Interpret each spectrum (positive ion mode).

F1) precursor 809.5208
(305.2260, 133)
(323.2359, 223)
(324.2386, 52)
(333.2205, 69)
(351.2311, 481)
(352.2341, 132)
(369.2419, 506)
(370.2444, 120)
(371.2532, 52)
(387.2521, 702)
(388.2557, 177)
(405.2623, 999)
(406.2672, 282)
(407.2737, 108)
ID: The ion is C48H73O10+. Likely class: Steroids and steroid derivatives. (p = 1.00). Elutes at 4.1 min.
Peak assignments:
- m/z 305.2260 C23H29+
- m/z 323.2359 C23H31O+
- m/z 333.2205 C24H29O+
- m/z 351.2311 C24H31O2+
- m/z 369.2419 C24H33O3+
- m/z 371.2532 C24H35O3+
- m/z 387.2521 C24H35O4+
- m/z 405.2623 C24H37O5+
- m/z 407.2737 C24H39O5+

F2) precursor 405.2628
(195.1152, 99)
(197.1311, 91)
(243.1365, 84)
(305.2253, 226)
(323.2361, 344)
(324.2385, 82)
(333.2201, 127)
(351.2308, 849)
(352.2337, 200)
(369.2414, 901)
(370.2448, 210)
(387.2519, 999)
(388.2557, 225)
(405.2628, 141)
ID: C24H36O5, seen as [M+H]+. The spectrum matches 3a-7,12-diketo-cholanic-acid, C1CC2(C)C(CC(=O)C3C2CC(=O)C2(C)C(C(C)CCC(=O)O)CCC32)CC1O (MSI level 2). Compound class: Lipids and lipid-like molecules / Steroids and steroid derivatives. Elutes at 4.1 min.
Peak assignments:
- m/z 195.1152 C15H15+
- m/z 197.1311 C15H17+
- m/z 243.1365 C16H19O2+
- m/z 305.2253 C23H29+
- m/z 323.2361 C23H31O+ (CH6O4 lost)
- m/z 333.2201 C24H29O+ (H8O4 lost)
- m/z 351.2308 C24H31O2+ (3 H2O lost)
- m/z 369.2414 C24H33O3+ (2 H2O lost)
- m/z 387.2519 C24H35O4+ (H2O lost)
- m/z 405.2628 C24H37O5+ (precursor)

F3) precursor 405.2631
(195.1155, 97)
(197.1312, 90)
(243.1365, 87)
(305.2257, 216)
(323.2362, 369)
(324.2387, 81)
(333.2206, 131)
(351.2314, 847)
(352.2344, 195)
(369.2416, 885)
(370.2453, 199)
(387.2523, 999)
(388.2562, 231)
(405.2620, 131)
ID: Putatively 3a-7,12-diketo-cholanic-acid (C24H36O5, [M+H]+): CC(CCC(=O)O)C1CCC2C3C(=O)CC4CC(O)CCC4(C)C3CC(=O)C12C. (Lipids and lipid-like molecules > Steroids and steroid derivatives). Elutes at 4.1 min.
Peak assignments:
- m/z 195.1155 C15H15+
- m/z 197.1312 C15H17+
- m/z 243.1365 C16H19O2+
- m/z 305.2257 C23H29+
- m/z 323.2362 C23H31O+ (CH6O4 lost)
- m/z 333.2206 C24H29O+ (H8O4 lost)
- m/z 351.2314 C24H31O2+ (3 H2O lost)
- m/z 369.2416 C24H33O3+ (2 H2O lost)
- m/z 387.2523 C24H35O4+ (H2O lost)
- m/z 405.2620 C24H37O5+ (precursor)

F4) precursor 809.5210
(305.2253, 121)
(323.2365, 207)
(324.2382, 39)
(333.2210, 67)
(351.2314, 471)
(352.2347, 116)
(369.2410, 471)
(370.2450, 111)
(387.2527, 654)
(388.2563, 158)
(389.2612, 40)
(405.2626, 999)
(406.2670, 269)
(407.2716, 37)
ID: The ion is C48H73O10+. Likely class: Steroids and steroid derivatives. (p = 1.00). Elutes at 4.1 min.
Peak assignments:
- m/z 305.2253 C23H29+
- m/z 323.2365 C23H31O+
- m/z 351.2314 C24H31O2+
- m/z 369.2410 C24H33O3+
- m/z 405.2626 C24H37O5+

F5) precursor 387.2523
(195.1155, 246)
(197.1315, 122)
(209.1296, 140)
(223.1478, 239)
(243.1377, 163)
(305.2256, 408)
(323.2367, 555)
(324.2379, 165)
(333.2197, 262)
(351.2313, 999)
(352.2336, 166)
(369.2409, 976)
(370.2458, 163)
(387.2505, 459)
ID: The ion is C24H35O4+. Likely class: Steroids and steroid derivatives. (p = 1.00). Elutes at 4.1 min.
Peak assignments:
- m/z 195.1155 C15H15+
- m/z 197.1315 C15H17+
- m/z 209.1296 C16H17+
- m/z 223.1478 C17H19+
- m/z 305.2256 C23H29+ (CH6O4 lost)
- m/z 333.2197 C24H29O+ (3 H2O lost)
- m/z 351.2313 C24H31O2+ (2 H2O lost)
- m/z 369.2409 C24H33O3+ (H2O lost)
- m/z 387.2505 C24H35O4+ (precursor)

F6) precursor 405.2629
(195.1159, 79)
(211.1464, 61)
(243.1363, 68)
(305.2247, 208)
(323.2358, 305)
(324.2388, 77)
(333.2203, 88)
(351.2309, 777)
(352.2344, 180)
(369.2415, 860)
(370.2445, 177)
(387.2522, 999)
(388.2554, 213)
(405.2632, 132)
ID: [M+H]+, C24H36O5, CC(CCC(=O)O)C1CCC2C3C(=O)CC4CC(O)CCC4(C)C3CC(=O)C12C, 3a-7,12-diketo-cholanic-acid [level 2] No standard was run, so an isomer is possible. (Steroids and steroid derivatives). Elutes at 4.1 min.
Peak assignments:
- m/z 195.1159 C15H15+
- m/z 211.1464 C16H19+
- m/z 243.1363 C16H19O2+
- m/z 305.2247 C23H29+
- m/z 323.2358 C23H31O+ (CH6O4 lost)
- m/z 333.2203 C24H29O+ (H8O4 lost)
- m/z 351.2309 C24H31O2+ (3 H2O lost)
- m/z 369.2415 C24H33O3+ (2 H2O lost)
- m/z 387.2522 C24H35O4+ (H2O lost)
- m/z 405.2632 C24H37O5+ (precursor)

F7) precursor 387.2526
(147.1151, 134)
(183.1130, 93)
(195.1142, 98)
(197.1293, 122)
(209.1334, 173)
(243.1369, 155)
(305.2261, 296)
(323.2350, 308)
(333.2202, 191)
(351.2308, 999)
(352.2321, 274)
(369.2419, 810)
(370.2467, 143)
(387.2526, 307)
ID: The ion is C24H35O4+. Likely class: Steroids and steroid derivatives. (p = 1.00). Elutes at 4.1 min.
Peak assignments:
- m/z 147.1151 C11H15+
- m/z 195.1142 C15H15+
- m/z 243.1369 C16H19O2+
- m/z 323.2350 C23H31O+ (CH2O2 + H2O lost)
- m/z 333.2202 C24H29O+ (3 H2O lost)
- m/z 351.2308 C24H31O2+ (2 H2O lost)
- m/z 369.2419 C24H33O3+ (H2O lost)
- m/z 387.2526 C24H35O4+ (precursor)

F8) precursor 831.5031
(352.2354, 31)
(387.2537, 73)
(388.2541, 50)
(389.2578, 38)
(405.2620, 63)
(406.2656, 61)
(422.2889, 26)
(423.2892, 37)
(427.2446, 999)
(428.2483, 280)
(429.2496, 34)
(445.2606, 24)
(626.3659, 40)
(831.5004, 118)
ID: The ion is C48H72NaO10+. Likely class: Steroids and steroid derivatives. (p = 0.91). Elutes at 4.1 min.
Peak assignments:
- m/z 405.2620 C24H37O5+
- m/z 831.5004 C48H72NaO10+ (precursor)

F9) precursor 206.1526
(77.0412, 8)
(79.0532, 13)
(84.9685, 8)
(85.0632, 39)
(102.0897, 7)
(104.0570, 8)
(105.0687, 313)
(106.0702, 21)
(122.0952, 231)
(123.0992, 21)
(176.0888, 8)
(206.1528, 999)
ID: Ion C13H20NO+, likely [M+H]+ of C13H19NO; structure open. Likely class: Fatty Acyls. (p = 0.98). Elutes at 4.1 min.
Candidates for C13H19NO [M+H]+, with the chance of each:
- N-(2-phenylethyl)pentanamide, CCCCC(=O)NCCc1ccccc1 0.19
- 3-methyl-n-(2-phenylethyl)butanamide, CC(C)CC(=O)NCCc1ccccc1 0.19
- 2-Methylbutyric acid 2-phenylethylamide, CCC(C)C(=O)NCCc1ccccc1 0.03
- something else 0.59
Peak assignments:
- m/z 79.0532 C6H7+
- m/z 85.0632 C5H9O+
- m/z 105.0687 C8H9+
- m/z 122.0952 C8H12N+ (C5H8O lost)
- m/z 206.1528 C13H20NO+ (precursor)

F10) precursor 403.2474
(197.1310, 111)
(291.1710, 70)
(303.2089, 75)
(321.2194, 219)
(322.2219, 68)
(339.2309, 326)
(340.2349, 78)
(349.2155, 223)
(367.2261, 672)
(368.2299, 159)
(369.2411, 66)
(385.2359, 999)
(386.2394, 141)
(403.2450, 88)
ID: [M+H]+ of Dehydrocholic acid (C24H34O5); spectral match. CC(CCC(=O)O)C1CCC2C3C(=O)CC4CC(=O)CCC4(C)C3CC(=O)C12C. Belongs to Lipids and lipid-like molecules / Steroids and steroid derivatives. Elutes at 4.2 min.
Peak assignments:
- m/z 197.1310 C15H17+
- m/z 291.1710 C21H23O+
- m/z 303.2089 C23H27+
- m/z 321.2194 C23H29O+ (CH6O4 lost)
- m/z 339.2309 C23H31O2+ (CH2O2 + H2O lost)
- m/z 349.2155 C24H29O2+ (3 H2O lost)
- m/z 367.2261 C24H31O3+ (2 H2O lost)
- m/z 385.2359 C24H33O4+ (H2O lost)
- m/z 403.2450 C24H35O5+ (precursor)

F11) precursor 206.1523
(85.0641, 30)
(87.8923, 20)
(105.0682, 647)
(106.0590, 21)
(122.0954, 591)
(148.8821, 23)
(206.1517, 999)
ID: Ion C13H20NO+, likely [M+H]+ of C13H19NO; structure open. Likely class: Fatty Acyls. (p = 1.00). Elutes at 4.2 min.
Candidates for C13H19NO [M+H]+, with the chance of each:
- N-(2-phenylethyl)pentanamide, CCCCC(=O)NCCc1ccccc1 0.19
- 3-methyl-n-(2-phenylethyl)butanamide, CC(C)CC(=O)NCCc1ccccc1 0.19
- 2-Methylbutyric acid 2-phenylethylamide, CCC(C)C(=O)NCCc1ccccc1 0.03
- something else 0.59
Peak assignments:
- m/z 85.0641 C5H9O+
- m/z 105.0682 C8H9+
- m/z 122.0954 C8H12N+ (C5H8O lost)
- m/z 206.1517 C13H20NO+ (precursor)

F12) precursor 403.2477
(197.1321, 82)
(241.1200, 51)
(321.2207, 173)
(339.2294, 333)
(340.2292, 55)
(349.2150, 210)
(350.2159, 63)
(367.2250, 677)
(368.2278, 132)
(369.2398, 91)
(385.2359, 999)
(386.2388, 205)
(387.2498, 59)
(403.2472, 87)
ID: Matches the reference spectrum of Dehydrocholic acid. Formula C24H34O5, ion [M+H]+, structure CC(CCC(=O)O)C1CCC2C3C(=O)CC4CC(=O)CCC4(C)C3CC(=O)C12C. (Steroids and steroid derivatives). Elutes at 4.2 min.
Peak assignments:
- m/z 197.1321 C15H17+
- m/z 241.1200 C16H17O2+
- m/z 321.2207 C23H29O+ (CH6O4 lost)
- m/z 339.2294 C23H31O2+ (CH2O2 + H2O lost)
- m/z 349.2150 C24H29O2+ (3 H2O lost)
- m/z 367.2250 C24H31O3+ (2 H2O lost)
- m/z 385.2359 C24H33O4+ (H2O lost)
- m/z 403.2472 C24H35O5+ (precursor)

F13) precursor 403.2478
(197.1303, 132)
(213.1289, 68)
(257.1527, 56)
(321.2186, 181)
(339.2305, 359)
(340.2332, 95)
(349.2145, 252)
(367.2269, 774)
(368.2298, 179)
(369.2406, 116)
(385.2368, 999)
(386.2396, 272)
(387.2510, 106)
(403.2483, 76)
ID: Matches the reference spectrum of Dehydrocholic acid. Formula C24H34O5, ion [M+H]+, structure CC(CCC(=O)O)C1CCC2C3C(=O)CC4CC(=O)CCC4(C)C3CC(=O)C12C. Class: Lipids and lipid-like molecules / Steroids and steroid derivatives. Elutes at 4.2 min.
Peak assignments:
- m/z 197.1303 C15H17+
- m/z 257.1527 C17H21O2+
- m/z 321.2186 C23H29O+ (CH6O4 lost)
- m/z 339.2305 C23H31O2+ (CH2O2 + H2O lost)
- m/z 349.2145 C24H29O2+ (3 H2O lost)
- m/z 385.2368 C24H33O4+ (H2O lost)
- m/z 403.2483 C24H35O5+ (precursor)

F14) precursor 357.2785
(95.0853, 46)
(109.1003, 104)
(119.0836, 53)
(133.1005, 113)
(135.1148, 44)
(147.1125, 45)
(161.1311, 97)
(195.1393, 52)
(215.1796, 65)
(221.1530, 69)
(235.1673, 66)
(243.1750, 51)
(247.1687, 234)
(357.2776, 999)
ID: The ion is C24H37O2+. Likely class: Steroids and steroid derivatives. (p = 0.99). Elutes at 4.2 min.
Peak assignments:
- m/z 95.0853 C7H11+
- m/z 109.1003 C8H13+
- m/z 133.1005 C10H13+
- m/z 135.1148 C10H15+
- m/z 161.1311 C12H17+
- m/z 221.1530 C14H21O2+
- m/z 235.1673 C15H23O2+
- m/z 247.1687 C16H23O2+
- m/z 357.2776 C24H37O2+ (precursor)

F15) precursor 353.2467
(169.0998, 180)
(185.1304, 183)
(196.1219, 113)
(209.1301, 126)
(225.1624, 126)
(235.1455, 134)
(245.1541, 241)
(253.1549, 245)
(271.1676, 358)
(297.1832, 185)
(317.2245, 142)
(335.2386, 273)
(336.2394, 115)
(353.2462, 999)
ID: The ion is C24H33O2+. Likely class: Steroids and steroid derivatives. May be an in-source fragment. (p = 1.00). Elutes at 4.3 min.
Peak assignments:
- m/z 169.0998 C13H13+
- m/z 185.1304 C14H17+
- m/z 209.1301 C16H17+
- m/z 225.1624 C17H21+
- m/z 235.1455 C18H19+
- m/z 271.1676 C18H23O2+ (C6H10 lost)
- m/z 297.1832 C20H25O2+ (C4H8 lost)
- m/z 317.2245 C24H29+ (2 H2O lost)
- m/z 353.2462 C24H33O2+ (precursor)

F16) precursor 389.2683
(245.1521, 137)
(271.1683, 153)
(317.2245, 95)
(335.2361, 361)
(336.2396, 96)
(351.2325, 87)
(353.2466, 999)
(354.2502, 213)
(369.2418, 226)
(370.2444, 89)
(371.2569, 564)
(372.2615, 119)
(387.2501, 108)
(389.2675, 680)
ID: The ion is C24H37O4+. Likely class: Steroids and steroid derivatives. (p = 1.00). Elutes at 4.3 min.
Peak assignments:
- m/z 245.1521 C16H21O2+
- m/z 271.1683 C18H23O2+
- m/z 317.2245 C24H29+ (H8O4 lost)
- m/z 335.2361 C24H31O+ (3 H2O lost)
- m/z 353.2466 C24H33O2+ (2 H2O lost)
- m/z 371.2569 C24H35O3+ (H2O lost)
- m/z 389.2675 C24H37O4+ (precursor)

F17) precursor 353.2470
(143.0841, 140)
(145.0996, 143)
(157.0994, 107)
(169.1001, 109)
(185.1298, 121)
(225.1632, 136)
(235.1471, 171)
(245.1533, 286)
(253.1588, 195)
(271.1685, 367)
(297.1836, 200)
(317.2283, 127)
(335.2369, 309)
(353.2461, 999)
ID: The ion is C24H33O2+. Likely class: Steroids and steroid derivatives. May be an in-source fragment. (p = 1.00). Elutes at 4.3 min.
Peak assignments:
- m/z 143.0841 C11H11+
- m/z 145.0996 C11H13+
- m/z 157.0994 C12H13+
- m/z 169.1001 C13H13+
- m/z 225.1632 C17H21+
- m/z 235.1471 C18H19+
- m/z 245.1533 C16H21O2+
- m/z 271.1685 C18H23O2+ (C6H10 lost)
- m/z 297.1836 C20H25O2+ (C4H8 lost)
- m/z 353.2461 C24H33O2+ (precursor)

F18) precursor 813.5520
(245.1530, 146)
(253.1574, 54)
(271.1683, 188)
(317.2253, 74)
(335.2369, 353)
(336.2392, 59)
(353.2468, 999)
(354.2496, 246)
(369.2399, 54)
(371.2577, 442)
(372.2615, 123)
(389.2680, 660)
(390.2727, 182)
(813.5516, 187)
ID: The ion is C48H77O10+. Likely class: Steroids and steroid derivatives. (p = 1.00). Elutes at 4.3 min.
Peak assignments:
- m/z 245.1530 C16H21O2+
- m/z 253.1574 C18H21O+
- m/z 271.1683 C18H23O2+
- m/z 317.2253 C24H29+
- m/z 353.2468 C24H33O2+
- m/z 369.2399 C24H33O3+
- m/z 389.2680 C24H37O4+
- m/z 813.5516 C48H77O10+ (precursor)

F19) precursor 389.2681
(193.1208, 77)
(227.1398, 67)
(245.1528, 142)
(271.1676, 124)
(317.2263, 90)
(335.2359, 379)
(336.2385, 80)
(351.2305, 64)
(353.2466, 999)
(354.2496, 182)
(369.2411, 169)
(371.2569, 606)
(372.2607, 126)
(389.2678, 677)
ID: The ion is C24H37O4+. Likely class: Steroids and steroid derivatives. (p = 1.00). Elutes at 4.3 min.
Peak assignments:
- m/z 193.1208 C12H17O2+
- m/z 245.1528 C16H21O2+
- m/z 271.1676 C18H23O2+
- m/z 335.2359 C24H31O+ (3 H2O lost)
- m/z 353.2466 C24H33O2+ (2 H2O lost)
- m/z 371.2569 C24H35O3+ (H2O lost)
- m/z 389.2678 C24H37O4+ (precursor)

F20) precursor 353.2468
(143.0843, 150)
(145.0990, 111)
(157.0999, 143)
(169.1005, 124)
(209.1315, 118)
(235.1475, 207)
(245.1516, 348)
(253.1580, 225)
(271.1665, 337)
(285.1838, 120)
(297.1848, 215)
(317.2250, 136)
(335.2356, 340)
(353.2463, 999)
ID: The ion is C24H33O2+. Likely class: Steroids and steroid derivatives. May be an in-source fragment. (p = 1.00). Elutes at 4.3 min.
Peak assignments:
- m/z 143.0843 C11H11+
- m/z 157.0999 C12H13+
- m/z 169.1005 C13H13+
- m/z 209.1315 C16H17+
- m/z 235.1475 C18H19+
- m/z 245.1516 C16H21O2+
- m/z 253.1580 C18H21O+
- m/z 271.1665 C18H23O2+ (C6H10 lost)
- m/z 285.1838 C19H25O2+ (C5H8 lost)
- m/z 317.2250 C24H29+ (2 H2O lost)
- m/z 335.2356 C24H31O+ (H2O lost)
- m/z 353.2463 C24H33O2+ (precursor)

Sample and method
Organism: Homo sapiens
Mass spectrometer: maXis
Study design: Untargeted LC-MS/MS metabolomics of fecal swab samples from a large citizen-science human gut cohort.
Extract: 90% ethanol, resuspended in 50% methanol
Clinical group: unhealthy (not otherwise specified)
Material: feces
Dataset: AmericanGut3K dataset
